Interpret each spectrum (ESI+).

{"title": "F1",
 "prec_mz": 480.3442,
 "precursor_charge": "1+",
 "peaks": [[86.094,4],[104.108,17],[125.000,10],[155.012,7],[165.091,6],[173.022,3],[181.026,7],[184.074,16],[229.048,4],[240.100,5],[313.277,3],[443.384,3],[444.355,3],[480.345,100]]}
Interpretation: Composition C24H51NO6P+; not identified further. Class: Glycerophospholipids. (p = 1.00). RT = 7.6 min.
Fragment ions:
  104.108 C5H14NO+
  125.000 C2H6O4P+
  165.091 C10H13O2+
  181.026 C5H10O5P+
  184.074 C5H15NO4P+
  240.100 C8H19NO5P+
  480.345 C24H51NO6P+ precursor

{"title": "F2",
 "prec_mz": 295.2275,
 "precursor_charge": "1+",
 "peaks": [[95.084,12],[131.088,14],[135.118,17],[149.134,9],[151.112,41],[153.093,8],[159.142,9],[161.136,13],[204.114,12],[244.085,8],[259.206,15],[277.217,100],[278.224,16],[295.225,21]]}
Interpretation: Composition C18H31O3+; not identified further. (p = 0.95). RT = 7.6 min.
Fragment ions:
  95.084 C7H11+
  151.112 C10H15O+
  259.206 C18H27O+ loss of 2 H2O
  277.217 C18H29O2+ loss of H2O
  278.224 C18H30O2+•
  295.225 C18H31O3+ precursor

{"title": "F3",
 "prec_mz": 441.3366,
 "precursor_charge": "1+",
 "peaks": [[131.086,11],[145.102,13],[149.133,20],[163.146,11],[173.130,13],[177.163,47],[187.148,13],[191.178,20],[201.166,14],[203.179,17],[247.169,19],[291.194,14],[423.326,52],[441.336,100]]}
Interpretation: Composition C29H45O3+; not identified further. (p = 1.00). RT = 7.6 min.
Fragment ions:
  131.086 C10H11+
  149.133 C11H17+
  177.163 C13H21+
  187.148 C14H19+
  191.178 C14H23+
  203.179 C15H23+
  247.169 C16H23O2+
  291.194 C18H27O3+
  423.326 C29H43O2+ loss of H2O
  441.336 C29H45O3+ precursor

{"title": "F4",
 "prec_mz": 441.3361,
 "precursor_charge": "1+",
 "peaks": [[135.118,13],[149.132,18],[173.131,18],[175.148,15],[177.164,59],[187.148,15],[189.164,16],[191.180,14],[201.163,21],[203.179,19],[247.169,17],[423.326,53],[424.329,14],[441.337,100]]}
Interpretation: Composition C29H45O3+; not identified further. (p = 1.00). RT = 7.6 min.
Fragment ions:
  149.132 C11H17+
  175.148 C13H19+
  177.164 C13H21+
  187.148 C14H19+
  189.164 C14H21+
  191.180 C14H23+
  201.163 C15H21+
  203.179 C15H23+
  247.169 C16H23O2+
  423.326 C29H43O2+ loss of H2O
  441.337 C29H45O3+ precursor

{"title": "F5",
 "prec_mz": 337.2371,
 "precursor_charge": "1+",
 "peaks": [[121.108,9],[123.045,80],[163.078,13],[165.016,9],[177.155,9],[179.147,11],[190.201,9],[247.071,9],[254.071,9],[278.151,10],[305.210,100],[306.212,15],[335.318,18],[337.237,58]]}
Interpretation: Composition C20H33O4+; not identified further. (p = 0.98). RT = 7.6 min.
Fragment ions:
  123.045 C7H7O2+
  305.210 C19H29O3+ loss of CH4O
  337.237 C20H33O4+ precursor

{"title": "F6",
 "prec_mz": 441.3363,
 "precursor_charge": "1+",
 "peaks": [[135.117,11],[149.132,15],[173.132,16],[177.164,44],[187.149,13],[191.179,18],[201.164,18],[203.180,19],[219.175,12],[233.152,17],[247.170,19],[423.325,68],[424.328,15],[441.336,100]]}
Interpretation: Composition C29H45O3+; not identified further. (p = 1.00). RT = 7.6 min.
Fragment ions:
  135.117 C10H15+
  149.132 C11H17+
  173.132 C13H17+
  177.164 C13H21+
  187.149 C14H19+
  191.179 C14H23+
  201.164 C15H21+
  203.180 C15H23+
  219.175 C15H23O+
  247.170 C16H23O2+
  423.325 C29H43O2+ loss of H2O
  441.336 C29H45O3+ precursor

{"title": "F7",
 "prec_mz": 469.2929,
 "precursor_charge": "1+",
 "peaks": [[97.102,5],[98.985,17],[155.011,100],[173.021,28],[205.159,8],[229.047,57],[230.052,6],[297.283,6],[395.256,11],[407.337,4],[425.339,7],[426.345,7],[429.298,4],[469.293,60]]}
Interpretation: [M+H]+ of LPG O-16:1, C22H45O8P. (p = 0.92). RT = 7.9 min.
Fragment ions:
  97.102 C7H13+
  98.985 H4O4P+
  155.011 C3H8O5P+
  173.021 C3H10O6P+
  205.159 C14H21O+
  229.047 C6H14O7P+
  395.256 C19H40O6P+ loss of C3H6O2
  469.293 C22H46O8P+ precursor

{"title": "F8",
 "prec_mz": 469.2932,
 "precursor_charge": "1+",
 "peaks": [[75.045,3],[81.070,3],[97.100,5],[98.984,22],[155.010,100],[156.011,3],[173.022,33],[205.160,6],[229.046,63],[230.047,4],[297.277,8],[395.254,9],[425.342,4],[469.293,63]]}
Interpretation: [M+H]+ of LPG O-16:1, C22H45O8P. (p = 0.92). RT = 7.9 min.
Fragment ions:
  98.984 H4O4P+
  155.010 C3H8O5P+
  173.022 C3H10O6P+
  229.046 C6H14O7P+
  395.254 C19H40O6P+ loss of C3H6O2
  469.293 C22H46O8P+ precursor

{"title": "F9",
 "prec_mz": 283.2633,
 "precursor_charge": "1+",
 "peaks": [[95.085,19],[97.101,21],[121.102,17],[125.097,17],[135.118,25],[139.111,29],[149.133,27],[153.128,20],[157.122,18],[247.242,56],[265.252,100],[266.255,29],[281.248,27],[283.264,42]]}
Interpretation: Composition C18H35O2+; not identified further. (p = 1.00). RT = 8.1 min.
Fragment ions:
  95.085 C7H11+
  97.101 C7H13+
  121.102 C9H13+
  139.111 C9H15O+
  149.133 C11H17+
  153.128 C10H17O+
  157.122 C9H17O2+
  247.242 C18H31+ loss of 2 H2O
  265.252 C18H33O+ loss of H2O
  283.264 C18H35O2+ precursor

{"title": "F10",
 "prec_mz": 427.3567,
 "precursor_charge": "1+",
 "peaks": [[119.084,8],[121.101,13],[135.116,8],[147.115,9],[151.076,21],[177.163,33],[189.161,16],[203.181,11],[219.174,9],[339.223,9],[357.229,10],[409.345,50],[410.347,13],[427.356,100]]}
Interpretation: Composition C29H47O2+; not identified further. (p = 1.00). RT = 8.2 min.
Fragment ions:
  121.101 C9H13+
  135.116 C10H15+
  151.076 C9H11O2+
  177.163 C13H21+
  219.174 C15H23O+
  409.345 C29H45O+ loss of H2O
  427.356 C29H47O2+ precursor

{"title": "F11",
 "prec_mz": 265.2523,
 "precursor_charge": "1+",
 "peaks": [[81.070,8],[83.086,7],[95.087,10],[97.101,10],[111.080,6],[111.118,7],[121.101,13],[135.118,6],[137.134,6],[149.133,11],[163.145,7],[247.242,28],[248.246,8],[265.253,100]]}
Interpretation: Composition C18H33O+; not identified further. (p = 1.00). RT = 8.2 min.
Fragment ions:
  81.070 C6H9+
  83.086 C6H11+
  97.101 C7H13+
  111.080 C7H11O+
  121.101 C9H13+
  149.133 C11H17+
  247.242 C18H31+ loss of H2O
  265.253 C18H33O+ precursor

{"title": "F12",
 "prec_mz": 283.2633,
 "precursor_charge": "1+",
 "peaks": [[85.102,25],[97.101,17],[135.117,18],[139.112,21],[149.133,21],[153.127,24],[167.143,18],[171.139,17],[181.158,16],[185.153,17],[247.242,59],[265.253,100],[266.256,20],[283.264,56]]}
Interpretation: Composition C18H35O2+; not identified further. (p = 1.00). RT = 8.2 min.
Fragment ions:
  85.102 C6H13+
  97.101 C7H13+
  135.117 C10H15+
  139.112 C9H15O+
  149.133 C11H17+
  153.127 C10H17O+
  167.143 C11H19O+
  171.139 C10H19O2+
  181.158 C12H21O+
  185.153 C11H21O2+ loss of C7H14
  247.242 C18H31+ loss of 2 H2O
  265.253 C18H33O+ loss of H2O
  283.264 C18H35O2+ precursor

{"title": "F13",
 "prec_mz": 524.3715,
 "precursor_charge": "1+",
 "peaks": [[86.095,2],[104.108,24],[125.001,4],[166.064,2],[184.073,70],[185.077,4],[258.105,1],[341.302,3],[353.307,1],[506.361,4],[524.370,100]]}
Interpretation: Fragments are those of a lysophosphatidylcholine. Mass fits LPC 18:0, C26H54NO7P, as [M+H]+. The spectrum gives chain length, not branching or attachment site. RT = 8.2 min.
Fragment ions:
  104.108 C5H14NO+
  125.001 C2H6O4P+
  184.073 C5H15NO4P+
  506.361 C26H53NO6P+ loss of H2O
  524.370 C26H55NO7P+ precursor

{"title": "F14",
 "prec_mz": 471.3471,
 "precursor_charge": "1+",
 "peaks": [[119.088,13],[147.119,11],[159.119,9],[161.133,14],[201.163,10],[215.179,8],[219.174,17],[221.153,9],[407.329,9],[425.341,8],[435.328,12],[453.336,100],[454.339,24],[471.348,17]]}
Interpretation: Composition C30H47O4+; not identified further. Class: Prenol lipids. (p = 1.00). RT = 8.3 min.
Chance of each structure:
  Gypsogenin, CC1(C)CCC2(C(=O)O)CCC3(C)C(=CCC4C5(C)CCC(O)C(C)(C=O)C5CCC43C)C2C1 as [M+H]+ (8%)
  Asiatic Acid, CC1CCC2(C(=O)O)CCC3(C)C(=CCC4C5(C)CC(O)C(O)C(C)(CO)C5CCC43C)C2C1C as [M+H-H2O]+ (5%)
  23-Hydroxymangiferonic acid, CC(=CC(O)CC(C)C1CCC2(C)C3CCC4C(C)(C)C(=O)CCC45CC35CCC12C)C(=O)O as [M+H]+ (5%)
  something else (82%)
Fragment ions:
  201.163 C15H21+
  215.179 C16H23+
  219.174 C15H23O+
  221.153 C14H21O2+
  407.329 C29H43O+ loss of CH2O2 + H2O
  425.341 C29H45O2+ loss of CH2O2
  453.336 C30H45O3+ loss of H2O
  471.348 C30H47O4+ precursor

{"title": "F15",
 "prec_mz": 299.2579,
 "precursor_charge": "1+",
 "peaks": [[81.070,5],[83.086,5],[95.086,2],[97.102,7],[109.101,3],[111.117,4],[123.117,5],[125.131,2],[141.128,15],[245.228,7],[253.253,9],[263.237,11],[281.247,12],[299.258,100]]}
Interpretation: Composition C18H35O3+; not identified further. Class: Fatty Acyls. (p = 1.00). RT = 8.5 min.
Fragment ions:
  81.070 C6H9+
  83.086 C6H11+
  95.086 C7H11+
  97.102 C7H13+
  109.101 C8H13+
  111.117 C8H15+
  123.117 C9H15+
  125.131 C9H17+
  141.128 C9H17O+
  253.253 C17H33O+ loss of CH2O2
  263.237 C18H31O+ loss of 2 H2O
  281.247 C18H33O2+ loss of H2O
  299.258 C18H35O3+ precursor

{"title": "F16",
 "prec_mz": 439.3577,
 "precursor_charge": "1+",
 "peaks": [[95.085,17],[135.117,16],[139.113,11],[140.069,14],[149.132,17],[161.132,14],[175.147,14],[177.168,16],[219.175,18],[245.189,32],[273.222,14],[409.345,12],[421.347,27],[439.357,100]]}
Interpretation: Composition C30H47O2+; not identified further. (p = 1.00). RT = 8.5 min.
Fragment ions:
  95.085 C7H11+
  135.117 C10H15+
  149.132 C11H17+
  161.132 C12H17+
  219.175 C15H23O+
  245.189 C17H25O+
  409.345 C29H45O+ loss of CH2O
  421.347 C30H45O+ loss of H2O
  439.357 C30H47O2+ precursor

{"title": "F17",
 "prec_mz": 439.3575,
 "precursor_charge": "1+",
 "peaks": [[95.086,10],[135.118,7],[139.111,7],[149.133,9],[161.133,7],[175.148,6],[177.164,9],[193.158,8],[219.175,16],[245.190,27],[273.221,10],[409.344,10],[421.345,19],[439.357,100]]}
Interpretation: Composition C30H47O2+; not identified further. (p = 1.00). RT = 8.5 min.
Fragment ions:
  95.086 C7H11+
  139.111 C9H15O+
  149.133 C11H17+
  161.133 C12H17+
  175.148 C13H19+
  177.164 C13H21+
  193.158 C13H21O+
  219.175 C15H23O+
  245.190 C17H25O+
  273.221 C19H29O+
  421.345 C30H45O+ loss of H2O
  439.357 C30H47O2+ precursor

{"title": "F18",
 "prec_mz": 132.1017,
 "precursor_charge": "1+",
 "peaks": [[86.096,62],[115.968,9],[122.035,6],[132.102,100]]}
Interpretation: C6H14NO2+; most likely C6H13NO2 as [M+H]+. No structure assigned. Class: Carboxylic acids and derivatives. (p = 0.98). RT = 8.6 min.
Chance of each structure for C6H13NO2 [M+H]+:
  Isoleucine, CCC(C)C(N)C(=O)O (30%)
  Leucine, CC(C)CC(N)C(=O)O (5%)
  something else (65%)
Fragment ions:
  86.096 C5H12N+ loss of CH2O2
  132.102 C6H14NO2+ precursor

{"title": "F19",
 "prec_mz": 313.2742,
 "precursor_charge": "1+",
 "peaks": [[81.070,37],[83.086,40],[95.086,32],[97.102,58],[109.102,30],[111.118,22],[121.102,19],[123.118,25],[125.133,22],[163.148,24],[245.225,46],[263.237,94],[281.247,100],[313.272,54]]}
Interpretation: Composition C19H37O3+; not identified further. (p = 1.00). RT = 8.8 min.
Fragment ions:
  81.070 C6H9+
  83.086 C6H11+
  95.086 C7H11+
  97.102 C7H13+
  111.118 C8H15+
  121.102 C9H13+
  125.133 C9H17+
  163.148 C12H19+
  263.237 C18H31O+ loss of CH6O2
  281.247 C18H33O2+ loss of CH4O
  313.272 C19H37O3+ precursor

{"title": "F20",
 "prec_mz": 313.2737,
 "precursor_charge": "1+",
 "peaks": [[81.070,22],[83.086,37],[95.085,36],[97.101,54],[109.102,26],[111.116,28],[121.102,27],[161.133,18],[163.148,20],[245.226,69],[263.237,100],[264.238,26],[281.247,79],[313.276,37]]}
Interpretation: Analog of MG 18:2; mass difference -42.0106, -C2H2O. So [M+H]+ of C19H36O3. Treat the relationship as a lead only. RT = 8.8 min.
Fragment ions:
  81.070 C6H9+
  83.086 C6H11+
  95.085 C7H11+
  97.101 C7H13+
  109.102 C8H13+
  111.116 C8H15+
  121.102 C9H13+
  161.133 C12H17+
  163.148 C12H19+
  245.226 C18H29+ loss of CH8O3
  263.237 C18H31O+ loss of CH6O2
  281.247 C18H33O2+ loss of CH4O
  313.276 C19H37O3+ precursor

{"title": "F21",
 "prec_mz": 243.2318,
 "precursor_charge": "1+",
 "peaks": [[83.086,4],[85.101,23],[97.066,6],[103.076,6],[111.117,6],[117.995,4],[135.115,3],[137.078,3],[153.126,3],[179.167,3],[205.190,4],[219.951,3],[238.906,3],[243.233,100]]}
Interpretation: C15H31O2+; most likely C15H30O2 as [M+H]+. No structure assigned. (p = 0.92). RT = 9.3 min.
Fragment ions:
  83.086 C6H11+
  85.101 C6H13+
  97.066 C6H9O+
  103.076 C5H11O2+
  111.117 C8H15+
  243.233 C15H31O2+ precursor

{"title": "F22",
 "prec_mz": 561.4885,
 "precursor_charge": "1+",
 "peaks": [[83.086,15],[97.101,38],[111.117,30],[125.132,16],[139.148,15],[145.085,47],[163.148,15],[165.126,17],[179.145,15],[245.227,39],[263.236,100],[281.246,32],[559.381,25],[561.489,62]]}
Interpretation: Composition C36H65O4+; not identified further. Class: Fatty Acyls. (p = 1.00). RT = 9.6 min.
Fragment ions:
  83.086 C6H11+
  97.101 C7H13+
  111.117 C8H15+
  125.132 C9H17+
  139.148 C10H19+
  145.085 C7H13O3+
  163.148 C12H19+
  263.236 C18H31O+
  281.246 C18H33O2+
  561.489 C36H65O4+ precursor

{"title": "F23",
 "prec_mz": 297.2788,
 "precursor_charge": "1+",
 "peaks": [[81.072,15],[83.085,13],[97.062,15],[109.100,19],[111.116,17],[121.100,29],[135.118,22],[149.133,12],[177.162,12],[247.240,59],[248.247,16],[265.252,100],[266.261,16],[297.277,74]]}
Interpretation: Composition C19H37O2+; not identified further. Class: Fatty Acyls. (p = 0.99). RT = 9.6 min.
Fragment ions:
  83.085 C6H11+
  109.100 C8H13+
  111.116 C8H15+
  121.100 C9H13+
  135.118 C10H15+
  149.133 C11H17+
  265.252 C18H33O+ loss of CH4O
  297.277 C19H37O2+ precursor

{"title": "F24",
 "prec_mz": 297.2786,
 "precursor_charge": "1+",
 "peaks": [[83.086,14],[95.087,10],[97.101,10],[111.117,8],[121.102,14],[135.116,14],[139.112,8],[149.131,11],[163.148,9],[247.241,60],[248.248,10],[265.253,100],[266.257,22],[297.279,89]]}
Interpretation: Composition C19H37O2+; not identified further. Class: Fatty Acyls. (p = 1.00). RT = 9.7 min.
Fragment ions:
  83.086 C6H11+
  97.101 C7H13+
  111.117 C8H15+
  121.102 C9H13+
  135.116 C10H15+
  139.112 C9H15O+
  163.148 C12H19+
  247.241 C18H31+ loss of CH6O2
  265.253 C18H33O+ loss of CH4O
  297.279 C19H37O2+ precursor

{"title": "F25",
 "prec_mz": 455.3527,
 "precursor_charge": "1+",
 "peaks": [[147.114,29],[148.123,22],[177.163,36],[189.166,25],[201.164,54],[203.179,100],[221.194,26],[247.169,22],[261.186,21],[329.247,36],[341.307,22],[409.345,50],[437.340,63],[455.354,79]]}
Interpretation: Composition C30H47O3+; not identified further. Class: Prenol lipids. (p = 0.99). RT = 9.7 min.
Fragment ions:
  177.163 C13H21+
  201.164 C15H21+
  203.179 C15H23+
  247.169 C16H23O2+
  329.247 C22H33O2+
  409.345 C29H45O+ loss of CH2O2
  437.340 C30H45O2+ loss of H2O
  455.354 C30H47O3+ precursor

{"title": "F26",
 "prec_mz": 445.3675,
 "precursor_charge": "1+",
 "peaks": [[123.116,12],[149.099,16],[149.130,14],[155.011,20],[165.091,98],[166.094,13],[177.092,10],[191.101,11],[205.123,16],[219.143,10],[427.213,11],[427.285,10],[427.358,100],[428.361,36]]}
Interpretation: Composition C29H49O3+; not identified further. Class: Prenol lipids. (p = 0.97). RT = 9.8 min.
Fragment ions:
  165.091 C10H13O2+
  177.092 C11H13O2+
  427.358 C29H47O2+ loss of H2O

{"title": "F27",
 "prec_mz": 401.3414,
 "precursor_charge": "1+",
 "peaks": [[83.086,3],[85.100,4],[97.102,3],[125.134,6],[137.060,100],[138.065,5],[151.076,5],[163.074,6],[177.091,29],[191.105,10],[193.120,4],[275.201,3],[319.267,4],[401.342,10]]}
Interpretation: Composition C27H45O2+; not identified further. Class: Prenol lipids. (p = 0.99). RT = 10.0 min.
Chance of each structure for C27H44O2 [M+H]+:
  CC(=CCCC1(C)CCc2cc(O)cc(C)c2O1)CCCC(C)CCCC(C)C (30%)
  something else (70%)
Fragment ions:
  137.060 C8H9O2+
  151.076 C9H11O2+
  163.074 C10H11O2+
  177.091 C11H13O2+

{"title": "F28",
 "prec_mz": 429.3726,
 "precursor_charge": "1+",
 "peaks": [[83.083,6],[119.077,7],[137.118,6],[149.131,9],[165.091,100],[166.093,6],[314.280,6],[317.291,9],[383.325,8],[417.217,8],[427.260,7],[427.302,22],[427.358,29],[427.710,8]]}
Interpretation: Composition C29H49O2+; not identified further. (p = 0.97). RT = 10.9 min.
Fragment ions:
  165.091 C10H13O2+

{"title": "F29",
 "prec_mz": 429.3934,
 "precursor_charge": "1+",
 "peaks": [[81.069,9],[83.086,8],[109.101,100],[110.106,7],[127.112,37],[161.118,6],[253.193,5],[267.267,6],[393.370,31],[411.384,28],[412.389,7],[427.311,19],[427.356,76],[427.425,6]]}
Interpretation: Composition C26H53O4+; not identified further. (p = 0.97). RT = 11.4 min.
Fragment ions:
  81.069 C6H9+
  83.086 C6H11+
  109.101 C8H13+
  127.112 C8H15O+
  161.118 C8H17O3+
  267.267 C18H35O+
  411.384 C26H51O3+ loss of H2O

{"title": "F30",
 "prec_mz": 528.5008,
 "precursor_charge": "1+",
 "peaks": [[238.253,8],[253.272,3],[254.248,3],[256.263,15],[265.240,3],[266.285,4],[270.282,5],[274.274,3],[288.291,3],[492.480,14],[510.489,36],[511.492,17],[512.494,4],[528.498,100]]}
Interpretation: C32H66NO4+; most likely C32H65NO4 as [M+H]+. No structure assigned. Class: Sphingolipids. (p = 0.94). RT = 12.2 min.
Fragment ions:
  238.253 C16H32N+
  254.248 C16H32NO+
  256.263 C16H34NO+
  266.285 C18H36N+
  274.274 C16H36NO2+
  288.291 C17H38NO2+
  510.489 C32H64NO3+ loss of H2O
  528.498 C32H66NO4+ precursor

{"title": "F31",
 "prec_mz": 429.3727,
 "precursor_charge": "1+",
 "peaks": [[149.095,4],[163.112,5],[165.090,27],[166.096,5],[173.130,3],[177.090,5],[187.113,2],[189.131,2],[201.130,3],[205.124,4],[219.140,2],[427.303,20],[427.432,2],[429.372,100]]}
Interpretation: Composition C29H49O2+; not identified further. (p = 0.96). RT = 12.5 min.
Fragment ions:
  163.112 C11H15O+
  165.090 C10H13O2+
  177.090 C11H13O2+
  429.372 C29H49O2+ precursor

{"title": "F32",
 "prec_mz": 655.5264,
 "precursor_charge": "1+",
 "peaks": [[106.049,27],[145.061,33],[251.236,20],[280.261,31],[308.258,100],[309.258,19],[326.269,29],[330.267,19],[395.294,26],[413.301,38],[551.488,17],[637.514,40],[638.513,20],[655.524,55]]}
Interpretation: C37H71N2O7+; most likely C37H70N2O7 as [M+H]+. No structure assigned. Class: Carboxylic acids and derivatives. (p = 0.96). RT = 13.0 min.
Chance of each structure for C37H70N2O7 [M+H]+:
  CC(C)CCCCCCCCCCCC(=O)OC(CCCCCCCCCCCC(C)C)CC(=O)NCC(=O)NC(CO)C(=O)O (49%)
  NAGlySer 15:0/17:0, CCCCCCCCCCCCCCC(=O)OC(CCCCCCCC)CCCCCCCC(=O)NCC(=O)NC(CO)C(=O)O (5%)
  something else (46%)
Fragment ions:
  106.049 C3H8NO3+
  145.061 C5H9N2O3+
  251.236 C17H31O+
  308.258 C19H34NO2+
  326.269 C19H36NO3+
  330.267 C21H34N2O+•
  413.301 C22H41N2O5+
  637.514 C37H69N2O6+ loss of H2O
  655.524 C37H71N2O7+ precursor

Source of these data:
Source: Mus musculus
MS platform: maXis
Preparation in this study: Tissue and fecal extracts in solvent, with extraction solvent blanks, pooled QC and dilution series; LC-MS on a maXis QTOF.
Sample metadata: treatment: saline control; material: cecum
Dataset: CalTech murine model autism study
Tags: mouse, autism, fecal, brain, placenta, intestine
